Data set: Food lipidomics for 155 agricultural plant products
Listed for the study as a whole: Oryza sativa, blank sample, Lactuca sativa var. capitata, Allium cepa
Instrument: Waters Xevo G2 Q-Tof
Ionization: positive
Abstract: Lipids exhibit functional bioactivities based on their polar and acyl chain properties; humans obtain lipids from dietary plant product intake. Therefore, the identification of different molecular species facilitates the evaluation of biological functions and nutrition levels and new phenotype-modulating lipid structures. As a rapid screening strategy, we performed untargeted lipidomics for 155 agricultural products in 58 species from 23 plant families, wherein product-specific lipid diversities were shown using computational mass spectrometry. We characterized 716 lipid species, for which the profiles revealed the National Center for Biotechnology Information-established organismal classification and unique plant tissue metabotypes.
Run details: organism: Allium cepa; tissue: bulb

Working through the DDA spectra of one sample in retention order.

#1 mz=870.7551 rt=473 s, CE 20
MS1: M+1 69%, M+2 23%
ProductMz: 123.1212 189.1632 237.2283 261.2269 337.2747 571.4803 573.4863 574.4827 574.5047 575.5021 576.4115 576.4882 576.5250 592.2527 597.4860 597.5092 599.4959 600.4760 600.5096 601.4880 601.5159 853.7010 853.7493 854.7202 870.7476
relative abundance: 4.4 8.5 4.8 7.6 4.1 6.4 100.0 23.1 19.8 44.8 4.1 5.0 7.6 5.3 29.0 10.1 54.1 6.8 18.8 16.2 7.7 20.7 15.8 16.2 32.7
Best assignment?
The ion is C55H100NO6+.
Peak assignments: 870.7476 C55H100NO6+ (precursor); 854.7202 C54H96NO6+ (CH4 lost); 597.5092 C36H69O6+; 597.4860 C39H65O4+; 575.5021 C37H67O4+; 574.5047 C33H68NO6+; 574.4827 C36H64NO4+; 573.4863 C37H65O4+; 337.2747 C21H37O3+; 189.1632 C14H21+

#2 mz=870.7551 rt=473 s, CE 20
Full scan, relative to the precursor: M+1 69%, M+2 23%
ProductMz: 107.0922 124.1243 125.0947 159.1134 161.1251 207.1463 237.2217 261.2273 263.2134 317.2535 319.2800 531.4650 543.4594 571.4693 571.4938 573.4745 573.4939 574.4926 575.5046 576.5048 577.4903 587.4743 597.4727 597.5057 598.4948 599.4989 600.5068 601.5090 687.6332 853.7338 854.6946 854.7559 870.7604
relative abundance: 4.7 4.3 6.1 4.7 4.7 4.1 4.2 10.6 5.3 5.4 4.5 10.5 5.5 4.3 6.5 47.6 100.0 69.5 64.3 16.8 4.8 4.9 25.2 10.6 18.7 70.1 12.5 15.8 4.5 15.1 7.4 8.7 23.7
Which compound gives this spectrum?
The ion is C55H100NO6+. Likely class: Glycerolipids.
Peak assignments: 870.7604 C55H100NO6+ (precursor); 853.7338 C55H97O6+ (NH3 lost); 687.6332 C45H83O4+; 599.4989 C39H67O4+; 597.5057 C36H69O6+; 575.5046 C37H67O4+; 571.4938 C34H67O6+; 571.4693 C37H63O4+; 543.4594 C32H63O6+; 237.2217 C16H29O+

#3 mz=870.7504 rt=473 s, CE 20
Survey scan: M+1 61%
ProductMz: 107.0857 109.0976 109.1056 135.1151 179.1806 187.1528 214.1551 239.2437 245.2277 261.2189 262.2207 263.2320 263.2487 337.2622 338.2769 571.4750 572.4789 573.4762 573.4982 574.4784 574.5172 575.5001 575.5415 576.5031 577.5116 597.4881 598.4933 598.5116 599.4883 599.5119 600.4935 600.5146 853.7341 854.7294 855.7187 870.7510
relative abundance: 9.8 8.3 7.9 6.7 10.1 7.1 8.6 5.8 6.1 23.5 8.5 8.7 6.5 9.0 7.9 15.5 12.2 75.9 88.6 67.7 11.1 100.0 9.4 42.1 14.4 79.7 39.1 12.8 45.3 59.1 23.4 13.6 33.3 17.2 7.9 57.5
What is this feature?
The ion is C55H100NO6+.
Peak assignments: 870.7510 C55H100NO6+ (precursor); 854.7294 C54H96NO6+ (CH4 lost); 853.7341 C55H97O6+ (NH3 lost); 597.4881 C39H65O4+; 575.5415 C38H71O3+; 575.5001 C37H67O4+; 574.5172 C37H68NO3+; 574.4784 C36H64NO4+; 571.4750 C37H63O4+; 245.2277 C18H29+; 179.1806 C13H23+; 107.0857 C8H11+

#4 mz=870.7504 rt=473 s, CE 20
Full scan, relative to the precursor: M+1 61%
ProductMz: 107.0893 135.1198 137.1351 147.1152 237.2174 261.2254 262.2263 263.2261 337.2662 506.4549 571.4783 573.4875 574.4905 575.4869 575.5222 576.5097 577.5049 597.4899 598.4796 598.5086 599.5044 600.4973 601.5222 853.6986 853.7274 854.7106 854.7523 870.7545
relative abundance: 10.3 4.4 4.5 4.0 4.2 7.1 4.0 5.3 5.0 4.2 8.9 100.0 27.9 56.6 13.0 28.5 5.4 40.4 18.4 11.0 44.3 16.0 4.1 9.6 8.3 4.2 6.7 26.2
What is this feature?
The ion is C55H100NO6+.
Peak assignments: 870.7545 C55H100NO6+ (precursor); 853.7274 C55H97O6+ (NH3 lost); 601.5222 C39H69O4+; 600.4973 C38H66NO4+; 599.5044 C39H67O4+; 598.5086 C35H68NO6+; 598.4796 C38H64NO4+; 597.4899 C39H65O4+; 575.5222 C34H71O6+; 573.4875 C37H65O4+; 506.4549 C32H60NO3+

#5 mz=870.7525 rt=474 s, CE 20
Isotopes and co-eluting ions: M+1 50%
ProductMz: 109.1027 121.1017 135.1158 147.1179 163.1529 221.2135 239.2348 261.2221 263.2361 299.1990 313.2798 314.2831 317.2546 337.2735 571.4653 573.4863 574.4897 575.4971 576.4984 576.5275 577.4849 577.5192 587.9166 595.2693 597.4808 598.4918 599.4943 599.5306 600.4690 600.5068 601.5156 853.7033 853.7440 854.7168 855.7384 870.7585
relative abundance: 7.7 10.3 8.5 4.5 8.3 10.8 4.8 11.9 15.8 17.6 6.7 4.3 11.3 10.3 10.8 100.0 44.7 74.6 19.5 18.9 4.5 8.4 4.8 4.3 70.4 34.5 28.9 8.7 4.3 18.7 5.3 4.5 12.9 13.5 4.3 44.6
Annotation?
The ion is C55H100NO6+.
Peak assignments: 870.7585 C55H100NO6+ (precursor); 854.7168 C54H96NO6+ (CH4 lost); 601.5156 C39H69O4+; 577.5192 C37H69O4+; 577.4849 C36H65O5+; 573.4863 C37H65O4+; 337.2735 C21H37O3+; 314.2831 C22H36N+; 299.1990 C20H27O2+; 263.2361 C18H31O+; 261.2221 C18H29O+; 147.1179 C11H15+; 135.1158 C10H15+; 121.1017 C9H13+

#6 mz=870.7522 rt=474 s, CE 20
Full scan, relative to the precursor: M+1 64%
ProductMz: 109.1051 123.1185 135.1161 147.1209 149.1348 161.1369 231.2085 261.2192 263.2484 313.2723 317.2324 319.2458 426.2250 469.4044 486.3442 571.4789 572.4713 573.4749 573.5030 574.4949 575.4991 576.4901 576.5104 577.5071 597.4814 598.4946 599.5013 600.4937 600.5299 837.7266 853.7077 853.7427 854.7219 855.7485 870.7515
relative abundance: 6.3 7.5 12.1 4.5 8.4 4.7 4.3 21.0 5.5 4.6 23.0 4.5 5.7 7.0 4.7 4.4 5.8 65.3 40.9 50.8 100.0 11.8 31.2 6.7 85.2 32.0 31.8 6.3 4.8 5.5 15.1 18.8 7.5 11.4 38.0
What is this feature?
The ion is C55H100NO6+. Likely class: Glycerolipids.
Peak assignments: 870.7515 C55H100NO6+ (precursor); 854.7219 C54H96NO6+ (CH4 lost); 600.4937 C38H66NO4+; 599.5013 C39H67O4+; 575.4991 C37H67O4+; 572.4713 C36H62NO4+; 469.4044 C32H53O2+; 319.2458 C17H35O5+; 317.2324 C17H33O5+; 313.2723 C19H37O3+; 261.2192 C18H29O+; 135.1161 C10H15+

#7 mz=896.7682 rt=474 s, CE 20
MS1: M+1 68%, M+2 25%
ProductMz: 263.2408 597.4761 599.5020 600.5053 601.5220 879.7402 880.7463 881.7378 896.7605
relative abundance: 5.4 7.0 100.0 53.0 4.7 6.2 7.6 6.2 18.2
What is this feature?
triacylglycerol; TG 54:6; C57H98O6; [M+NH4]+.
Peak assignments: 896.7605 C57H102NO6+ (precursor); 880.7463 C56H98NO6+ (CH4 lost); 879.7402 C57H99O6+ (NH3 lost); 601.5220 C39H69O4+; 599.5020 C39H67O4+

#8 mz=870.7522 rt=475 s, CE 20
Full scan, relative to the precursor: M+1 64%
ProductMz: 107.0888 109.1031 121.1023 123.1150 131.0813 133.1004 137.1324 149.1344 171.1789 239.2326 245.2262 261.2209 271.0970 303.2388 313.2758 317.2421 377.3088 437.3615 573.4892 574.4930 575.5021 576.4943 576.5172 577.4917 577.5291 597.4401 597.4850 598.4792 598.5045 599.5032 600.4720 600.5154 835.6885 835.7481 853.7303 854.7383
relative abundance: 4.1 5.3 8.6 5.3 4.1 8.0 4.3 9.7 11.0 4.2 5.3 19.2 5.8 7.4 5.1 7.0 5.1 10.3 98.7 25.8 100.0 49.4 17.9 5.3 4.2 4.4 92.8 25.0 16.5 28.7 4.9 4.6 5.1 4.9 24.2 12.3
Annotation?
The ion is C55H100NO6+.
Peak assignments: 853.7303 C55H97O6+ (NH3 lost); 600.5154 C35H70NO6+; 599.5032 C39H67O4+; 598.5045 C35H68NO6+; 598.4792 C38H64NO4+; 597.4850 C39H65O4+; 576.5172 C33H70NO6+; 576.4943 C36H66NO4+; 575.5021 C37H67O4+; 573.4892 C37H65O4+; 437.3615 C27H49O4+; 271.0970 C16H15O4+; 261.2209 C18H29O+; 245.2262 C18H29+; 137.1324 C10H17+; 133.1004 C10H13+; 121.1023 C9H13+

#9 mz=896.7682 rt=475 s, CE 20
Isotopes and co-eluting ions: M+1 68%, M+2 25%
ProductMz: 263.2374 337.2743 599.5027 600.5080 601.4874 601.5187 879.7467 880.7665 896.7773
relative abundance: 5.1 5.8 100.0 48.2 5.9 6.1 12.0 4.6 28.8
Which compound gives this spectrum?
triacylglycerol; TG 54:6; C57H98O6; [M+NH4]+.
Peak assignments: 896.7773 C57H102NO6+ (precursor); 879.7467 C57H99O6+ (NH3 lost); 601.5187 C39H69O4+; 601.4874 C38H65O5+; 599.5027 C39H67O4+; 337.2743 C21H37O3+; 263.2374 C18H31O+

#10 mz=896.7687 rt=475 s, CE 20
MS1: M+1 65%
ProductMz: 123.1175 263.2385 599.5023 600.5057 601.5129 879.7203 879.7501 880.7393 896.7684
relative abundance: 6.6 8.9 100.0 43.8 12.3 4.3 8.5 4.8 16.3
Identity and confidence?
Level 3: TG 54:6 | C57H98O6 | [M+NH4]+.
Peak assignments: 896.7684 C57H102NO6+ (precursor); 880.7393 C56H98NO6+ (CH4 lost); 879.7501 C57H99O6+ (NH3 lost); 599.5023 C39H67O4+; 263.2385 C18H31O+; 123.1175 C9H15+

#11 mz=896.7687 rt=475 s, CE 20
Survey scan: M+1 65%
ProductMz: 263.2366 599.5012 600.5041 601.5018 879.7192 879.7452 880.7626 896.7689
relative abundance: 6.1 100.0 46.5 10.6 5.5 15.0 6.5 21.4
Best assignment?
[M+NH4]+ of TG 54:6, C57H98O6 (rule-based lipid annotation).
Peak assignments: 896.7689 C57H102NO6+ (precursor); 879.7452 C57H99O6+ (NH3 lost); 599.5012 C39H67O4+; 263.2366 C18H31O+

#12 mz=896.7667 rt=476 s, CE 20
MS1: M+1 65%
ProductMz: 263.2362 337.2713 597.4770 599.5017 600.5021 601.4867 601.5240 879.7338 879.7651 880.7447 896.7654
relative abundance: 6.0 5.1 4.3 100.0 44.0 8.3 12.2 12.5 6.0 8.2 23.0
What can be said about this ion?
The ion is C57H102NO6+.
Peak assignments: 896.7654 C57H102NO6+ (precursor); 880.7447 C56H98NO6+ (CH4 lost); 601.5240 C39H69O4+; 601.4867 C38H65O5+; 599.5017 C39H67O4+; 337.2713 C21H37O3+; 263.2362 C18H31O+

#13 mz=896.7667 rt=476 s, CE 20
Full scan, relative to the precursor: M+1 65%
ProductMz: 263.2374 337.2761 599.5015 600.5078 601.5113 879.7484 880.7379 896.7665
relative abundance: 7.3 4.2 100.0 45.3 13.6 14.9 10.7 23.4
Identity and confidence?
triacylglycerol; TG 54:6; C57H98O6; [M+NH4]+.
Peak assignments: 896.7665 C57H102NO6+ (precursor); 880.7379 C56H98NO6+ (CH4 lost); 879.7484 C57H99O6+ (NH3 lost); 599.5015 C39H67O4+; 263.2374 C18H31O+

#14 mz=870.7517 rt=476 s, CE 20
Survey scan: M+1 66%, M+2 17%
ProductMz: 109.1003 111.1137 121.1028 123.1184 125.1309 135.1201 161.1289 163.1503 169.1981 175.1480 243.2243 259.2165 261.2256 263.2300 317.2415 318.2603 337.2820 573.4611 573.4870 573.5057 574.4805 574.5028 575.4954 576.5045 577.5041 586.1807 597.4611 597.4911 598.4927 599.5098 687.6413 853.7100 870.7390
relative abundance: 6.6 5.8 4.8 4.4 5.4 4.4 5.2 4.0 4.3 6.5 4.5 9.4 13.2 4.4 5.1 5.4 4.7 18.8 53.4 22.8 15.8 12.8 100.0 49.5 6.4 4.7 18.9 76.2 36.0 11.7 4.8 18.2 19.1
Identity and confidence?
The ion is C55H100NO6+.
Peak assignments: 597.4911 C39H65O4+; 574.5028 C33H68NO6+; 574.4805 C36H64NO4+; 573.5057 C34H69O6+; 573.4870 C37H65O4+; 175.1480 C13H19+; 109.1003 C8H13+

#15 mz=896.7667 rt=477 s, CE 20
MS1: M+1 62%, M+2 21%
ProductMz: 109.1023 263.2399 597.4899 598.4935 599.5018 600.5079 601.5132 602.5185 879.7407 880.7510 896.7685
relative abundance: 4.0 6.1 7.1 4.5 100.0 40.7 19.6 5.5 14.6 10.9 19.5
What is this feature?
Lipid: TG 54:6 (C57H98O6, [M+NH4]+). Sum composition; the individual chains are not resolved.
Peak assignments: 896.7685 C57H102NO6+ (precursor); 879.7407 C57H99O6+ (NH3 lost); 599.5018 C39H67O4+; 597.4899 C39H65O4+; 109.1023 C8H13+

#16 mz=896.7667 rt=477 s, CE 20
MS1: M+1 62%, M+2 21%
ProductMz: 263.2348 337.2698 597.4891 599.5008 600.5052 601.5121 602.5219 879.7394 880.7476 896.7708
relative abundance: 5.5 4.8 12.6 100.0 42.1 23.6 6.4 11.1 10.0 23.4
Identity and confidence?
Level 3: TG 54:6 | C57H98O6 | [M+NH4]+.
Peak assignments: 896.7708 C57H102NO6+ (precursor); 879.7394 C57H99O6+ (NH3 lost); 599.5008 C39H67O4+; 597.4891 C39H65O4+; 263.2348 C18H31O+

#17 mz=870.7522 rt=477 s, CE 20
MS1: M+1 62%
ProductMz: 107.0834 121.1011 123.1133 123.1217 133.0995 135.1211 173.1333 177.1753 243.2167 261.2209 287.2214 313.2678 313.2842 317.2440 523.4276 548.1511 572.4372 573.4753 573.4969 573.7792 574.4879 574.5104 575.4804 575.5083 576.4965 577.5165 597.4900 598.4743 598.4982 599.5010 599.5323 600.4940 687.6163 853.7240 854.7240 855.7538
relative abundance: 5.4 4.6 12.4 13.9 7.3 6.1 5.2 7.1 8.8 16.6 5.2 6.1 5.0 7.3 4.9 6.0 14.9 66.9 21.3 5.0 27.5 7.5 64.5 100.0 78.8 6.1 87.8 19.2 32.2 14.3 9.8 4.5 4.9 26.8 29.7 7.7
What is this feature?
The ion is C55H100NO6+. Likely class: Glycerolipids.
Peak assignments: 854.7240 C54H96NO6+ (CH4 lost); 853.7240 C55H97O6+ (NH3 lost); 600.4940 C38H66NO4+; 597.4900 C39H65O4+; 577.5165 C37H69O4+; 576.4965 C36H66NO4+; 575.5083 C37H67O4+; 574.4879 C36H64NO4+; 287.2214 C16H31O4+; 261.2209 C18H29O+; 173.1333 C13H17+; 121.1011 C9H13+

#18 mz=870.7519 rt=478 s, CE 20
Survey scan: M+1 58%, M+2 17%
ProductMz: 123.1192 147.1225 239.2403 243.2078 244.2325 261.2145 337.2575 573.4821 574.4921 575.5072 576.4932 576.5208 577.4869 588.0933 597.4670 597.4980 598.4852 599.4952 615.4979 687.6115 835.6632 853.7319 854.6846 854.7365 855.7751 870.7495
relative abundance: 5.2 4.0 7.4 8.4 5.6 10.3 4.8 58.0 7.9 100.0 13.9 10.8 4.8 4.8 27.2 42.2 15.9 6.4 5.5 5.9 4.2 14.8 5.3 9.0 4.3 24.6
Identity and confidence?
The ion is C55H100NO6+.
Peak assignments: 870.7495 C55H100NO6+ (precursor); 853.7319 C55H97O6+ (NH3 lost); 615.4979 C39H67O5+; 598.4852 C38H64NO4+; 577.4869 C36H65O5+; 576.5208 C33H70NO6+; 575.5072 C37H67O4+; 337.2575 C17H37O6+
